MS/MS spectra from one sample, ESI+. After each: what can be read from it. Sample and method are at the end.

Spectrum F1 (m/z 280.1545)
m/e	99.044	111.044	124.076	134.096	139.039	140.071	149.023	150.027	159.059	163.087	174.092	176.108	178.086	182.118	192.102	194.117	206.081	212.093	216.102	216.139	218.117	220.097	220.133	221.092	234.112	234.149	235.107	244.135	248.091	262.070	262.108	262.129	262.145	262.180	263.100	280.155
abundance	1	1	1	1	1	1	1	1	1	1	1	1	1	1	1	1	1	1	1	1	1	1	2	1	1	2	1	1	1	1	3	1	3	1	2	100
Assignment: Composition C15H22NO4+; not identified further. Confidence 0.94. Eluted at 1.5 min.
Assigned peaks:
- 99.044 C5H7O2+
- 111.044 C6H7O2+
- 124.076 C7H10NO+
- 134.096 C9H12N+
- 139.039 C7H7O3+
- 140.071 C7H10NO2+
- 149.023 C8H5O3+
- 174.092 C11H12NO+
- 176.108 C11H14NO+
- 178.086 C10H12NO2+
- 182.118 C10H16NO2+
- 192.102 C11H14NO2+
- 194.117 C11H16NO2+
- 206.081 C11H12NO3+
- 212.093 C10H14NO4+
- 216.102 C13H14NO2+
- 216.139 C14H18NO+
- 218.117 C13H16NO2+
- 220.097 C12H14NO3+
- 220.133 C13H18NO2+
- 234.112 C13H16NO3+
- 234.149 C14H20NO2+
- 262.145 C15H20NO3+
- 280.155 C15H22NO4+ precursor

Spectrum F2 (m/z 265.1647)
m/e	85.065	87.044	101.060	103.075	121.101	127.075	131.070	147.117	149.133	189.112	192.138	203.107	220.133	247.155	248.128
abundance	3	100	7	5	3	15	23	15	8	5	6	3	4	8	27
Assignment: C12H25O6+; most likely C12H24O6 as [M+H]+. No structure assigned. Confidence 0.93. Eluted at 4.2 min.
Assigned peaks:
- 87.044 C4H7O2+
- 101.060 C5H9O2+
- 103.075 C5H11O2+
- 127.075 C7H11O2+
- 131.070 C6H11O3+
- 147.117 C11H15+
- 149.133 C11H17+
- 189.112 C9H17O4+
- 247.155 C12H23O5+

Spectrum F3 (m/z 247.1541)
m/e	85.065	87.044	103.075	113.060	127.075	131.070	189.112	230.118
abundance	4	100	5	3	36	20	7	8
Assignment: Composition C12H23O5+; not identified further. This ion alone may not settle the call. Confidence 0.93. Eluted at 4.1 min.
Assigned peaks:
- 87.044 C4H7O2+
- 103.075 C5H11O2+
- 127.075 C7H11O2+
- 131.070 C6H11O3+
- 189.112 C9H17O4+

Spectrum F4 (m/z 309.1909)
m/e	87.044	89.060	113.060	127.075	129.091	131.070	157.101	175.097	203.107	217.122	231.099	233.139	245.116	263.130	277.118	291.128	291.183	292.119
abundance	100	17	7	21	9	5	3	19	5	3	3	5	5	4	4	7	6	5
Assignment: C14H29O7+; most likely C14H28O7 as [M+H]+. No structure assigned. Confidence 0.95. Eluted at 4.4 min.
Assigned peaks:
- 87.044 C4H7O2+
- 89.060 C4H9O2+
- 113.060 C6H9O2+
- 127.075 C7H11O2+
- 129.091 C7H13O2+
- 131.070 C6H11O3+
- 175.097 C8H15O4+
- 233.139 C11H21O5+

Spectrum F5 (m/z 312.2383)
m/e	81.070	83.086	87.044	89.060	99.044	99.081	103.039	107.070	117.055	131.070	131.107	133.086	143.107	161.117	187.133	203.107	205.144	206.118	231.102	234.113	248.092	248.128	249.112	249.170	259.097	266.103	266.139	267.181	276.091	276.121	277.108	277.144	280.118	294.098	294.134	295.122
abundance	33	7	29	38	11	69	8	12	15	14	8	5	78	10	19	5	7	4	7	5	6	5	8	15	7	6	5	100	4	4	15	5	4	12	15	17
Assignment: C14H34NO6+; most likely C14H30O6 as [M+NH4]+. No structure assigned. Class: Organooxygen compounds. Confidence 0.92. Eluted at 3.7 min.
Assigned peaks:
- 81.070 C6H9+
- 83.086 C6H11+
- 87.044 C4H7O2+
- 89.060 C4H9O2+
- 99.044 C5H7O2+
- 99.081 C6H11O+
- 103.039 C4H7O3+
- 107.070 C4H11O3+
- 117.055 C5H9O3+
- 131.070 C6H11O3+
- 131.107 C7H15O2+
- 133.086 C6H13O3+
- 143.107 C8H15O2+
- 161.117 C8H17O3+
- 249.170 C12H25O5+
- 267.181 C12H27O6+

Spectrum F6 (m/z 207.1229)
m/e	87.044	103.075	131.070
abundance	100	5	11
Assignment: C9H19O5+; most likely C9H18O5 as [M+H]+. No structure assigned. Confidence 0.94. Eluted at 3.1 min.
Assigned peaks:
- 87.044 C4H7O2+
- 103.075 C5H11O2+
- 131.070 C6H11O3+

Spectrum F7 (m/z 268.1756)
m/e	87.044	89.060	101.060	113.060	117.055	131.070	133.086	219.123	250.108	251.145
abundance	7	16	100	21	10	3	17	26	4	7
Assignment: C11H26NO6+; most likely C11H22O6 as [M+NH4]+. No structure assigned. Confidence 0.99. Eluted at 4.0 min.
Assigned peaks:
- 87.044 C4H7O2+
- 89.060 C4H9O2+
- 101.060 C5H9O2+
- 113.060 C6H9O2+
- 117.055 C5H9O3+
- 133.086 C6H13O3+
- 219.123 C10H19O5+

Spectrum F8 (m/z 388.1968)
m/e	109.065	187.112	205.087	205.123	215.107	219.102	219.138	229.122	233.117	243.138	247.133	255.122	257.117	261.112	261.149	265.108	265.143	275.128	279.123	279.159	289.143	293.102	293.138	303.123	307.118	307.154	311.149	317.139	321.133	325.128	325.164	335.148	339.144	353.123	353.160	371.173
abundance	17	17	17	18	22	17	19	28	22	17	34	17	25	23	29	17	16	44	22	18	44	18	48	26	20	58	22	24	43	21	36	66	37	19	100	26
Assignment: C18H30NO8+; most likely C18H26O8 as [M+NH4]+. No structure assigned. Confidence 0.99. Eluted at 6.0 min.
Assigned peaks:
- 109.065 C7H9O+
- 187.112 C13H15O+
- 205.087 C12H13O3+
- 205.123 C13H17O2+
- 219.138 C14H19O2+
- 229.122 C15H17O2+
- 243.138 C16H19O2+
- 247.133 C15H19O3+
- 257.117 C16H17O3+
- 261.112 C15H17O4+
- 261.149 C16H21O3+
- 265.143 C15H21O4+
- 275.128 C16H19O4+
- 279.123 C15H19O5+
- 279.159 C16H23O4+
- 289.143 C17H21O4+
- 293.102 C15H17O6+
- 293.138 C16H21O5+
- 303.123 C17H19O5+
- 307.118 C16H19O6+
- 307.154 C17H23O5+
- 311.149 C16H23O6+
- 317.139 C18H21O5+
- 321.133 C17H21O6+
- 325.128 C16H21O7+
- 325.164 C17H25O6+
- 335.148 C18H23O6+
- 339.144 C17H23O7+
- 353.160 C18H25O7+

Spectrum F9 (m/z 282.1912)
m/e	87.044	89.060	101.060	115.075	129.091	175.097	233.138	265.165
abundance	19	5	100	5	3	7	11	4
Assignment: C12H28NO6+; most likely C12H24O6 as [M+NH4]+. No structure assigned. Confidence 0.99. Eluted at 4.5 min.
Assigned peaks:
- 87.044 C4H7O2+
- 89.060 C4H9O2+
- 101.060 C5H9O2+
- 115.075 C6H11O2+
- 233.138 C11H21O5+
- 265.165 C12H25O6+

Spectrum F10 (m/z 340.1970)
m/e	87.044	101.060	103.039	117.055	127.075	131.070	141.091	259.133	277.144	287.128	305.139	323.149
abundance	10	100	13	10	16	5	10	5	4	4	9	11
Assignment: C14H30NO8+; most likely C14H26O8 as [M+NH4]+. No structure assigned. Confidence 0.91. Eluted at 5.2 min.
Assigned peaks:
- 87.044 C4H7O2+
- 101.060 C5H9O2+
- 103.039 C4H7O3+
- 117.055 C5H9O3+
- 127.075 C7H11O2+
- 131.070 C6H11O3+
- 141.091 C8H13O2+

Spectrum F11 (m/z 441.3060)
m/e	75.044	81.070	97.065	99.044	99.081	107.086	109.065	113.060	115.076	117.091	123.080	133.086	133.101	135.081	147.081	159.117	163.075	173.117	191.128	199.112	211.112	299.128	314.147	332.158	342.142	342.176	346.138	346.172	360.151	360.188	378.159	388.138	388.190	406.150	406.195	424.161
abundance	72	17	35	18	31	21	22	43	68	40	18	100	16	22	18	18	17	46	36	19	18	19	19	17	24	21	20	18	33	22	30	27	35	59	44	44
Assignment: C21H45O9+; most likely C21H44O9 as [M+H]+. No structure assigned. Confidence 0.94. Eluted at 5.8 min.
Assigned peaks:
- 75.044 C3H7O2+
- 81.070 C6H9+
- 97.065 C6H9O+
- 99.044 C5H7O2+
- 99.081 C6H11O+
- 107.086 C8H11+
- 109.065 C7H9O+
- 113.060 C6H9O2+
- 115.076 C6H11O2+
- 117.091 C6H13O2+
- 123.080 C8H11O+
- 133.086 C6H13O3+
- 133.101 C10H13+
- 135.081 C9H11O+
- 147.081 C10H11O+
- 159.117 C12H15+
- 163.075 C10H11O2+
- 173.117 C9H17O3+
- 191.128 C9H19O4+
- 199.112 C14H15O+
- 211.112 C15H15O+

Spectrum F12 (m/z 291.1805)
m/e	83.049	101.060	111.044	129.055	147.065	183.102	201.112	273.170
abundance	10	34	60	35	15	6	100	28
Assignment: C14H27O6+; most likely C14H26O6 as [M+H]+. No structure assigned. Class: Fatty Acyls. Confidence 1.00. Eluted at 5.8 min.
Candidates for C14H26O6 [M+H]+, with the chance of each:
- AA-BD2 linear, O=C(CCCCC(=O)OCCCCO)OCCCCO: 12%
- bis(3-hydroxybutyl) hexanedioate, CC(O)CCOC(=O)CCCCC(=O)OCCC(C)O: 6%
- bis(3-hydroxy-2-methylpropyl) hexanedioate, CC(CO)COC(=O)CCCCC(=O)OCC(C)CO: 3%
- something else: 79%
Assigned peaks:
- 83.049 C5H7O+
- 101.060 C5H9O2+
- 111.044 C6H7O2+
- 129.055 C6H9O3+
- 147.065 C6H11O4+
- 201.112 C10H17O4+
- 273.170 C14H25O5+

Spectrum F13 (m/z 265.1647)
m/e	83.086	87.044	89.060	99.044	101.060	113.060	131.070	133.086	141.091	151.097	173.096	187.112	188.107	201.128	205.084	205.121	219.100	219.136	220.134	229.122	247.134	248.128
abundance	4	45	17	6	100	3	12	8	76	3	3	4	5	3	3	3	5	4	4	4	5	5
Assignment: C12H25O6+; most likely C12H24O6 as [M+H]+. No structure assigned. Confidence 0.94. Eluted at 4.7 min.
Candidates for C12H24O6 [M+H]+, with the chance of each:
- 18-Crown-6, C1COCCOCCOCCOCCOCCO1: 10%
- something else: 90%
Assigned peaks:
- 83.086 C6H11+
- 87.044 C4H7O2+
- 89.060 C4H9O2+
- 99.044 C5H7O2+
- 101.060 C5H9O2+
- 131.070 C6H11O3+
- 133.086 C6H13O3+
- 141.091 C8H13O2+

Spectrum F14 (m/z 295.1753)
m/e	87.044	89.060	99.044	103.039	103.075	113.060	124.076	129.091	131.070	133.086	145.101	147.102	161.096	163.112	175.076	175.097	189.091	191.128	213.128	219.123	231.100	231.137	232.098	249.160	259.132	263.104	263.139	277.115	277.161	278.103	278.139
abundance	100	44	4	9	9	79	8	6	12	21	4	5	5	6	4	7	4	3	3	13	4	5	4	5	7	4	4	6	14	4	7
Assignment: C13H27O7+; most likely C13H26O7 as [M+H]+. No structure assigned. Confidence 0.86. Eluted at 3.9 min.
Assigned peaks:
- 87.044 C4H7O2+
- 89.060 C4H9O2+
- 103.039 C4H7O3+
- 103.075 C5H11O2+
- 113.060 C6H9O2+
- 129.091 C7H13O2+
- 131.070 C6H11O3+
- 133.086 C6H13O3+
- 147.102 C7H15O3+
- 161.096 C11H13O+
- 163.112 C11H15O+
- 175.097 C8H15O4+
- 219.123 C10H19O5+

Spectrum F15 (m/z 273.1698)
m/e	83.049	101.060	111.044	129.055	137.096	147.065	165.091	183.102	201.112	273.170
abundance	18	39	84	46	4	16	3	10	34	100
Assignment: Composition C14H25O5+; not identified further. Confidence 0.98. Eluted at 5.8 min.
Assigned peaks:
- 83.049 C5H7O+
- 101.060 C5H9O2+
- 111.044 C6H7O2+
- 129.055 C6H9O3+
- 137.096 C9H13O+
- 147.065 C6H11O4+
- 183.102 C10H15O3+
- 201.112 C10H17O4+
- 273.170 C14H25O5+ precursor

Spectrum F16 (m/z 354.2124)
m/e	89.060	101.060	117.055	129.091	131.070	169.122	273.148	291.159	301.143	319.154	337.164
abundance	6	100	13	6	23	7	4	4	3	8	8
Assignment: C15H32NO8+; most likely C15H28O8 as [M+NH4]+. No structure assigned. Confidence 0.97. Eluted at 6.2 min.
Assigned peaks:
- 89.060 C4H9O2+
- 101.060 C5H9O2+
- 117.055 C5H9O3+
- 129.091 C7H13O2+
- 131.070 C6H11O3+
- 169.122 C10H17O2+

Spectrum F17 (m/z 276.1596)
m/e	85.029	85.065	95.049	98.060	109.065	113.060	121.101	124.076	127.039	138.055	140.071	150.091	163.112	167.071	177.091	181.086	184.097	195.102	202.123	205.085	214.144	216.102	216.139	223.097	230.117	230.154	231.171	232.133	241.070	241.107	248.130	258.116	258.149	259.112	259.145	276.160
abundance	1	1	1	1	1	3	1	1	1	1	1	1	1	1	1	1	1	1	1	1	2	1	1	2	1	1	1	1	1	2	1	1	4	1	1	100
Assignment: Composition C16H22NO3+; not identified further. Confidence 1.00. Eluted at 2.2 min.
Assigned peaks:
- 85.029 C4H5O2+
- 85.065 C5H9O+
- 95.049 C6H7O+
- 98.060 C5H8NO+
- 109.065 C7H9O+
- 113.060 C6H9O2+
- 121.101 C9H13+
- 124.076 C7H10NO+
- 127.039 C6H7O3+
- 138.055 C7H8NO2+
- 140.071 C7H10NO2+
- 150.091 C9H12NO+
- 163.112 C11H15O+
- 167.071 C9H11O3+
- 177.091 C11H13O2+
- 181.086 C10H13O3+
- 184.097 C9H14NO3+
- 195.102 C11H15O3+
- 202.123 C13H16NO+
- 205.085 C12H13O3+
- 216.102 C13H14NO2+
- 216.139 C14H18NO+
- 230.117 C14H16NO2+
- 230.154 C15H20NO+
- 232.133 C14H18NO2+
- 258.149 C16H20NO2+
- 276.160 C16H22NO3+ precursor

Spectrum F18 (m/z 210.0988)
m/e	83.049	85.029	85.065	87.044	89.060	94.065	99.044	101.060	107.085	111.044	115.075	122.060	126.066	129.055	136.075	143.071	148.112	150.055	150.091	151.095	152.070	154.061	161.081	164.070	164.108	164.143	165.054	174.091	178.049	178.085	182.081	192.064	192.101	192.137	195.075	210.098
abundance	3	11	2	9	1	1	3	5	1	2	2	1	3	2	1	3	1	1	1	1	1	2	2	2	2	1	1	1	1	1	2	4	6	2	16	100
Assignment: C8H12N5O2+; most likely C8H11N5O2 as [M+H]+. No structure assigned. Confidence 0.95. Eluted at 1.5 min.
Assigned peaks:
- 83.049 C5H7O+
- 85.029 C4H5O2+
- 85.065 C5H9O+
- 87.044 C4H7O2+
- 94.065 C6H8N+
- 99.044 C5H7O2+
- 101.060 C5H9O2+
- 126.066 C5H8N3O+
- 154.061 C6H8N3O2+
- 164.070 C7H8N4O+•
- 182.081 C7H10N4O2+•
- 192.064 C8H8N4O2+•
- 195.075 C7H9N5O2+•
- 210.098 C8H12N5O2+ precursor

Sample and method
Source given for the study: Ocean Environmental Samples
Acquired on: Q Exactive
Method: Q Exactive
Data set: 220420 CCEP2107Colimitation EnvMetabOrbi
